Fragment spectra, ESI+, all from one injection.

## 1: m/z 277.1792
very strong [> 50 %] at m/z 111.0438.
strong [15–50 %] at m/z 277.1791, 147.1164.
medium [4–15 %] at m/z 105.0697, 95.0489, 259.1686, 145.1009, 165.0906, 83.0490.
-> The ion is C17H25O3+. (p = 0.99). RT 4.8 min.
Peaks:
  83.0490 C5H7O+
  95.0489 C6H7O+
  105.0697 C8H9+
  111.0438 C6H7O2+
  145.1009 C11H13+
  147.1164 C11H15+
  165.0906 C10H13O2+
  259.1686 C17H23O2+ (H2O lost)
  277.1791 C17H25O3+ (precursor)

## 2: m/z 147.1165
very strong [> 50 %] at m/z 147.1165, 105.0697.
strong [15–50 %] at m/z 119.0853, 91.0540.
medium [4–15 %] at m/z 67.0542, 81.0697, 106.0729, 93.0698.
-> The ion is C11H15+. (p = 1.00). RT 4.8 min.
Peaks:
  67.0542 C5H7+ (C6H8 lost)
  81.0697 C6H9+ (C5H6 lost)
  91.0540 C7H7+ (C4H8 lost)
  93.0698 C7H9+ (C4H6 lost)
  105.0697 C8H9+ (C3H6 lost)
  119.0853 C9H11+ (C2H4 lost)
  147.1165 C11H15+ (precursor)

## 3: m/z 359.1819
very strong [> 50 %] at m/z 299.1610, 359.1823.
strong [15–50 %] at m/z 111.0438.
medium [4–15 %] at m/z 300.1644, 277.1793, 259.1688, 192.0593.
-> C19H28NaO5+; most likely C19H28O5 as [M+Na]+. No structure assigned. (p = 0.97). RT 4.8 min.
Candidates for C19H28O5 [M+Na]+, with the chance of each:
  0.18 C=C(C)C1CCC(C)C(=O)C1C(CCC=CC(=O)OC)OC(C)=O
  0.82 none of these
Peaks:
  111.0438 C6H7O2+
  259.1688 C17H23O2+
  277.1793 C17H25O3+ (C2H3NaO2 lost)
  299.1610 C17H24NaO3+ (C2H4O2 lost)
  359.1823 C19H28NaO5+ (precursor)

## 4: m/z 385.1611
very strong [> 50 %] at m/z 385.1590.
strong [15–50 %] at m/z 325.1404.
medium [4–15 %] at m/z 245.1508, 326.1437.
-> No confident match or formula. RT 4.8 min.

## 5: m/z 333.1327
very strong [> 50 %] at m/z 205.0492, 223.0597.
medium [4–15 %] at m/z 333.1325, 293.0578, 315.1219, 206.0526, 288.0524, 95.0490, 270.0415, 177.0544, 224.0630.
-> The ion is C18H21O6+. (p = 0.96). RT 4.8 min.
Peaks:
  95.0490 C6H7O+
  177.0544 C10H9O3+
  205.0492 C11H9O4+
  223.0597 C11H11O5+
  315.1219 C18H19O5+ (H2O lost)
  333.1325 C18H21O6+ (precursor)

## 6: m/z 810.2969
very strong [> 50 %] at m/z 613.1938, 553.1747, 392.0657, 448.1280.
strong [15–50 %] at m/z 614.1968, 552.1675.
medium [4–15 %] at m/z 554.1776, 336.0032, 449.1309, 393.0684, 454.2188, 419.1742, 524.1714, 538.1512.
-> Unassigned. RT 4.8 min.

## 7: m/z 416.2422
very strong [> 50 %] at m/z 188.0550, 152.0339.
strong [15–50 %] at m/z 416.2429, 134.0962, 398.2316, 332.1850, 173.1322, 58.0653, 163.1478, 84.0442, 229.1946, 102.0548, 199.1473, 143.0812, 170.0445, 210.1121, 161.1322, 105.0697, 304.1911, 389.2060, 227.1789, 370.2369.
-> C24H34NO5+; most likely C24H33NO5 as [M+H]+. No structure assigned. (p = 0.98). RT 4.8 min.
Peaks:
  58.0653 C3H8N+
  84.0442 C4H6NO+
  102.0548 C4H8NO2+
  105.0697 C8H9+
  134.0962 C9H12N+
  152.0339 C7H6NO3+
  161.1322 C12H17+
  163.1478 C12H19+
  170.0445 C7H8NO4+
  173.1322 C13H17+
  188.0550 C7H10NO5+
  199.1473 C15H19+
  210.1121 C11H16NO3+
  227.1789 C17H23+
  229.1946 C17H25+
  332.1850 C19H26NO4+ (C5H8O lost)
  370.2369 C23H32NO3+ (CH2O2 lost)
  398.2316 C24H32NO4+ (H2O lost)
  416.2429 C24H34NO5+ (precursor)

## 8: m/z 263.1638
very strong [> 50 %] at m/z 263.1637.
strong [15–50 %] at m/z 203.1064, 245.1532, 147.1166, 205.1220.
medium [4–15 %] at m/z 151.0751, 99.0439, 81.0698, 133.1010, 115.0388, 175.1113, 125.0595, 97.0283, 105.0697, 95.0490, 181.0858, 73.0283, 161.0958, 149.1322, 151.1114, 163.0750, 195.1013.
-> The ion is C16H23O3+. (p = 0.99). RT 4.8 min.
Peaks:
  73.0283 C3H5O2+
  81.0698 C6H9+
  95.0490 C6H7O+
  97.0283 C5H5O2+
  99.0439 C5H7O2+
  105.0697 C8H9+
  115.0388 C5H7O3+
  125.0595 C7H9O2+
  133.1010 C10H13+
  147.1166 C11H15+
  149.1322 C11H17+
  151.0751 C9H11O2+
  151.1114 C10H15O+
  161.0958 C11H13O+
  163.0750 C10H11O2+
  175.1113 C12H15O+ (C4H8O2 lost)
  181.0858 C10H13O3+ (C6H10 lost)
  195.1013 C11H15O3+ (C5H8 lost)
  203.1064 C13H15O2+ (C3H8O lost)
  205.1220 C13H17O2+ (C3H6O lost)
  245.1532 C16H21O2+ (H2O lost)
  263.1637 C16H23O3+ (precursor)

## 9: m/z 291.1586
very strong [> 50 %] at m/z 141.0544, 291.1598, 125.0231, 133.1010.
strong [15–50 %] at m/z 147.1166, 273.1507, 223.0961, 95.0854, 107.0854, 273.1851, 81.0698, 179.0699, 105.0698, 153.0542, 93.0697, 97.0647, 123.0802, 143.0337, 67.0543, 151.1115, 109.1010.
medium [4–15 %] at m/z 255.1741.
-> The ion is C17H23O4+. (p = 0.99). RT 4.8 min.
Peaks:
  67.0543 C5H7+
  81.0698 C6H9+
  93.0697 C7H9+
  95.0854 C7H11+
  97.0647 C6H9O+
  105.0698 C8H9+
  107.0854 C8H11+
  109.1010 C8H13+
  123.0802 C8H11O+
  125.0231 C6H5O3+
  133.1010 C10H13+
  141.0544 C7H9O3+
  143.0337 C6H7O4+
  147.1166 C11H15+
  151.1115 C10H15O+
  153.0542 C8H9O3+
  179.0699 C10H11O3+
  223.0961 C12H15O4+ (C5H8 lost)
  291.1598 C17H23O4+ (precursor)

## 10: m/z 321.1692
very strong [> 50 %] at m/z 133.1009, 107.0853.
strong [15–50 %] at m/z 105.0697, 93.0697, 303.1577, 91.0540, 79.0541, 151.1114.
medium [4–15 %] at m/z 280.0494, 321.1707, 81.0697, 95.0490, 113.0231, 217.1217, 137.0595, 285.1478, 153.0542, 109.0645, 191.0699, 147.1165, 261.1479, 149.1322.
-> The ion is C18H25O5+. (p = 1.00). RT 4.9 min.
Peaks:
  79.0541 C6H7+
  81.0697 C6H9+
  91.0540 C7H7+
  93.0697 C7H9+
  95.0490 C6H7O+
  105.0697 C8H9+
  107.0853 C8H11+
  109.0645 C7H9O+
  113.0231 C5H5O3+
  133.1009 C10H13+
  137.0595 C8H9O2+
  147.1165 C11H15+
  149.1322 C11H17+
  151.1114 C10H15O+
  153.0542 C8H9O3+
  191.0699 C11H11O3+
  217.1217 C14H17O2+
  261.1479 C16H21O3+ (C2H4O2 lost)
  285.1478 C18H21O3+ (2 H2O lost)
  303.1577 C18H23O4+ (H2O lost)
  321.1707 C18H25O5+ (precursor)

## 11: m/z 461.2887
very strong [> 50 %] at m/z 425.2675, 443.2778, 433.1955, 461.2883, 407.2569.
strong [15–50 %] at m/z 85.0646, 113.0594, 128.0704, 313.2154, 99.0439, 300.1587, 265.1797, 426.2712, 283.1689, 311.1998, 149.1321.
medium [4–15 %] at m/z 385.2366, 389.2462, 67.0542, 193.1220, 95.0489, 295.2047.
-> The ion is C27H41O6+. (p = 0.99). RT 4.9 min.
Peaks:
  67.0542 C5H7+
  85.0646 C5H9O+
  95.0489 C6H7O+
  99.0439 C5H7O2+
  113.0594 C6H9O2+
  149.1321 C11H17+
  193.1220 C12H17O2+
  265.1797 C16H25O3+
  283.1689 C19H23O2+
  295.2047 C21H27O+
  311.1998 C21H27O2+
  313.2154 C21H29O2+
  385.2366 C24H33O4+ (C3H8O2 lost)
  389.2462 C27H33O2+ (H8O4 lost)
  407.2569 C27H35O3+ (3 H2O lost)
  425.2675 C27H37O4+ (2 H2O lost)
  443.2778 C27H39O5+ (H2O lost)
  461.2883 C27H41O6+ (precursor)

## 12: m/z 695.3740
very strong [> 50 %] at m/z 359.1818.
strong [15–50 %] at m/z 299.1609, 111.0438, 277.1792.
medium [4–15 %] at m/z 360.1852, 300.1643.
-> No confident match or formula. RT 4.9 min.

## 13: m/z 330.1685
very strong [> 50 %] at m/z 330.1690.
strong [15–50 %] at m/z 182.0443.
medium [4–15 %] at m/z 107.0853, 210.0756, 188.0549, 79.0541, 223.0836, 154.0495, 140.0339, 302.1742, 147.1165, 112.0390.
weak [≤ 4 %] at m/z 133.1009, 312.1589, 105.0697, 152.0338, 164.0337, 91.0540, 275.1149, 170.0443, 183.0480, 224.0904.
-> The ion is C19H24NO4+. (p = 1.00). RT 4.9 min.
Peaks:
  79.0541 C6H7+
  91.0540 C7H7+
  105.0697 C8H9+
  107.0853 C8H11+
  112.0390 C5H6NO2+
  133.1009 C10H13+
  140.0339 C6H6NO3+
  147.1165 C11H15+
  152.0338 C7H6NO3+
  154.0495 C7H8NO3+
  164.0337 C8H6NO3+
  170.0443 C7H8NO4+
  182.0443 C8H8NO4+
  210.0756 C10H12NO4+
  223.0836 C11H13NO4+•
  224.0904 C11H14NO4+
  302.1742 C18H24NO3+ (CO lost)
  312.1589 C19H22NO3+ (H2O lost)
  330.1690 C19H24NO4+ (precursor)

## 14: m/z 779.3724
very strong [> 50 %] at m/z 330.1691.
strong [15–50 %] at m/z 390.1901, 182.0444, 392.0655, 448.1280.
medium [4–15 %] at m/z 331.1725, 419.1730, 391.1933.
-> No confident match or formula. RT 4.9 min.

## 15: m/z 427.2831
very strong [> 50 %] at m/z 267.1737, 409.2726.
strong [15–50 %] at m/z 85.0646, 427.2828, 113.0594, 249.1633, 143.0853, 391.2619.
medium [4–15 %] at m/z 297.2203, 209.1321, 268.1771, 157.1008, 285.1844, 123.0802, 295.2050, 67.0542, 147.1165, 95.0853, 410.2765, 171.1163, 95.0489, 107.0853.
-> The ion is C27H39O4+. (p = 0.99). RT 4.9 min.
Peaks:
  67.0542 C5H7+
  85.0646 C5H9O+
  95.0489 C6H7O+
  95.0853 C7H11+
  107.0853 C8H11+
  113.0594 C6H9O2+
  123.0802 C8H11O+
  143.0853 C11H11+
  147.1165 C11H15+
  157.1008 C12H13+
  171.1163 C13H15+
  209.1321 C16H17+
  249.1633 C19H21+
  267.1737 C19H23O+
  285.1844 C19H25O2+
  295.2050 C21H27O+
  297.2203 C21H29O+
  391.2619 C27H35O2+ (2 H2O lost)
  409.2726 C27H37O3+ (H2O lost)
  427.2828 C27H39O4+ (precursor)

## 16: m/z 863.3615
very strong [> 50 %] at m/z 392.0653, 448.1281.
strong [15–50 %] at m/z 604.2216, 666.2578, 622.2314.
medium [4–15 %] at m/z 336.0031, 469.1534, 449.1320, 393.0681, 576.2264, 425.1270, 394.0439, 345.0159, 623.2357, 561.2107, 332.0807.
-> No annotation. RT 4.9 min.

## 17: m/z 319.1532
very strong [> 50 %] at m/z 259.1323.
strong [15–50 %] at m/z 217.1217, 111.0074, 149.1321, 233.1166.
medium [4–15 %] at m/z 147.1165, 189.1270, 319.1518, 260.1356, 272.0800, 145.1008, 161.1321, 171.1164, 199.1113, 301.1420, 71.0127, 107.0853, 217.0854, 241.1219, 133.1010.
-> C18H23O5+; most likely C18H22O5 as [M+H]+. No structure assigned. (p = 0.91). RT 4.9 min.
Peaks:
  71.0127 C3H3O2+
  107.0853 C8H11+
  111.0074 C5H3O3+
  133.1010 C10H13+
  145.1008 C11H13+
  147.1165 C11H15+
  149.1321 C11H17+
  161.1321 C12H17+
  171.1164 C13H15+
  189.1270 C13H17O+
  199.1113 C14H15O+
  217.0854 C13H13O3+
  217.1217 C14H17O2+
  233.1166 C14H17O3+ (C4H6O2 lost)
  241.1219 C16H17O2+ (C2H6O3 lost)
  259.1323 C16H19O3+ (C2H4O2 lost)
  301.1420 C18H21O4+ (H2O lost)
  319.1518 C18H23O5+ (precursor)

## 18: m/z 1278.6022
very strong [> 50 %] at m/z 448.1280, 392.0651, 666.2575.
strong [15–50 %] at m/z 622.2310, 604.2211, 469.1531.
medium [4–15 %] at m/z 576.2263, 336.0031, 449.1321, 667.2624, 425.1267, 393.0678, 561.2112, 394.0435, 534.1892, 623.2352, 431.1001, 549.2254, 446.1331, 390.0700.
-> Unknown. RT 4.9 min.

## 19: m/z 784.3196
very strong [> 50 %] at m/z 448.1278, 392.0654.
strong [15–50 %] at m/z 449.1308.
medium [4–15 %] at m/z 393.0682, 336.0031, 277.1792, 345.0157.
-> Unknown. RT 5.0 min.

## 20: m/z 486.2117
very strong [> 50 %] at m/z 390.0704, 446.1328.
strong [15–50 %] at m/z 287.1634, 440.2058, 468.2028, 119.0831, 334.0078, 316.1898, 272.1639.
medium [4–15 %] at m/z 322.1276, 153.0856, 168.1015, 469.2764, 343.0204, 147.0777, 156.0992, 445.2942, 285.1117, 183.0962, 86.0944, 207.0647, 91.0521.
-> Unknown. RT 5.0 min.

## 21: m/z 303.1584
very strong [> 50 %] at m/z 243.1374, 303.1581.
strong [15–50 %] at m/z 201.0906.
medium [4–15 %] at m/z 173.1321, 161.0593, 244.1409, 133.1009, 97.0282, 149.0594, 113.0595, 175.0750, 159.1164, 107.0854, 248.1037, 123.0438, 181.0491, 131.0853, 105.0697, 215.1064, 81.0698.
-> The ion is C18H23O4+. (p = 0.97). RT 5.0 min.
Peaks:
  81.0698 C6H9+
  97.0282 C5H5O2+
  105.0697 C8H9+
  107.0854 C8H11+
  113.0595 C6H9O2+
  123.0438 C7H7O2+
  131.0853 C10H11+
  133.1009 C10H13+
  149.0594 C9H9O2+
  159.1164 C12H15+
  161.0593 C10H9O2+
  173.1321 C13H17+
  175.0750 C11H11O2+
  181.0491 C9H9O4+
  201.0906 C13H13O2+
  215.1064 C14H15O2+ (C4H8O2 lost)
  243.1374 C16H19O2+ (C2H4O2 lost)
  303.1581 C18H23O4+ (precursor)

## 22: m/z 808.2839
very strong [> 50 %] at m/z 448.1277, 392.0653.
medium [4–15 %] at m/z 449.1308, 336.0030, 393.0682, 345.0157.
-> Unknown. RT 5.0 min.

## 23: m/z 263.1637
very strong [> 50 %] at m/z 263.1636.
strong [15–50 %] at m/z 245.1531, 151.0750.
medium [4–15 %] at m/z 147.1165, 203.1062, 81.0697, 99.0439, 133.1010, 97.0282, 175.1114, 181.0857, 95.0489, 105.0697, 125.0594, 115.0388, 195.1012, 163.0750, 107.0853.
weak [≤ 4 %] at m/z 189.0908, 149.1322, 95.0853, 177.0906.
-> C16H23O3+; most likely C16H22O3 as [M+H]+. No structure assigned. (p = 0.87). RT 5.0 min.
Peaks:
  81.0697 C6H9+
  95.0489 C6H7O+
  95.0853 C7H11+
  97.0282 C5H5O2+
  99.0439 C5H7O2+
  105.0697 C8H9+
  107.0853 C8H11+
  115.0388 C5H7O3+
  125.0594 C7H9O2+
  133.1010 C10H13+
  147.1165 C11H15+
  149.1322 C11H17+
  151.0750 C9H11O2+
  163.0750 C10H11O2+
  175.1114 C12H15O+ (C4H8O2 lost)
  177.0906 C11H13O2+ (C5H10O lost)
  181.0857 C10H13O3+ (C6H10 lost)
  189.0908 C12H13O2+ (C4H10O lost)
  195.1012 C11H15O3+ (C5H8 lost)
  203.1062 C13H15O2+ (C3H8O lost)
  245.1531 C16H21O2+ (H2O lost)
  263.1636 C16H23O3+ (precursor)

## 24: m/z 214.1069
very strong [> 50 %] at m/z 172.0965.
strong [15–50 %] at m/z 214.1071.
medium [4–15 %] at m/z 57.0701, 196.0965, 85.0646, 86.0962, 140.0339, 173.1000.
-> C10H16NO4+; most likely C10H15NO4 as [M+H]+. No structure assigned. (p = 0.71). RT 5.0 min.
Peaks:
  57.0701 C4H9+
  85.0646 C5H9O+
  86.0962 C5H12N+
  140.0339 C6H6NO3+ (C4H10O lost)
  172.0965 C8H14NO3+ (C2H2O lost)
  196.0965 C10H14NO3+ (H2O lost)
  214.1071 C10H16NO4+ (precursor)

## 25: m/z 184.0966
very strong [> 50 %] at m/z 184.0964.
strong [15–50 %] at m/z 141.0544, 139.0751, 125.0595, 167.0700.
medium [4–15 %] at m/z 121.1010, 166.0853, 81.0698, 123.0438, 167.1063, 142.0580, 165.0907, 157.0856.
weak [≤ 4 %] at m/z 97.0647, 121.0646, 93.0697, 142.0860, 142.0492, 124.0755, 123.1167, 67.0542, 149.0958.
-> C9H14NO3+; most likely C9H13NO3 as [M+H]+. No structure assigned. (p = 0.73). RT 5.0 min.
Peaks:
  67.0542 C5H7+
  81.0698 C6H9+
  93.0697 C7H9+ (C2H5NO3 lost)
  97.0647 C6H9O+ (C3H5NO2 lost)
  121.0646 C8H9O+ (CH5NO2 lost)
  123.0438 C7H7O2+ (C2H7NO lost)
  124.0755 C7H10NO+ (C2H4O2 lost)
  125.0595 C7H9O2+ (C2H5NO lost)
  139.0751 C8H11O2+ (CH3NO lost)
  141.0544 C7H9O3+ (C2H5N lost)
  142.0492 C6H8NO3+ (C3H6 lost)
  142.0860 C7H12NO2+ (C2H2O lost)
  157.0856 C8H13O3+ (HCN lost)
  166.0853 C9H12NO2+ (H2O lost)
  167.0700 C9H11O3+ (NH3 lost)
  184.0964 C9H14NO3+ (precursor)

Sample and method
Organism or sample type: Alternaria
Mass spectrometer: Q Exactive
Sample: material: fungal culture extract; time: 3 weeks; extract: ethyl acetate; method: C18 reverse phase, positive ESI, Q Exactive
Data set: Chemical and Genetic Fungal Diversity
MassIVE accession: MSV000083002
